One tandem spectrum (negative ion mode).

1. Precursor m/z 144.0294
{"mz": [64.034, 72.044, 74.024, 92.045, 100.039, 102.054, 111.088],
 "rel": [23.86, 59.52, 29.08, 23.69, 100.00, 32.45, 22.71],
 "ion": ["", "C3H6NO- loss of C2O3", "C2H4NO2- loss of C3H2O2", "", "C4H6NO2- loss of CO2", "", ""]}
Composition C5H6NO4-; not identified further. (p = 0.96). RT = 1.0 min Energy setting: 57.

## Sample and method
Mass spectrometer: Thermo Q Exactive HF hybrid Orbitrap
Preparation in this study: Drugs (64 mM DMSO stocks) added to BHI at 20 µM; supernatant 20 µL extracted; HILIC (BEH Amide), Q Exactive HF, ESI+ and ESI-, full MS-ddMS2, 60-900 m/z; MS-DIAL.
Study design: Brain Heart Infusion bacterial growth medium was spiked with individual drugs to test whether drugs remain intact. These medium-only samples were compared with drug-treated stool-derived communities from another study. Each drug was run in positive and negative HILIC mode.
Medium: Brain Heart Infusion
Material: bacterial growth medium
Treatment: Tolazamide
Dose: 20 µM
Run type: medium control
Data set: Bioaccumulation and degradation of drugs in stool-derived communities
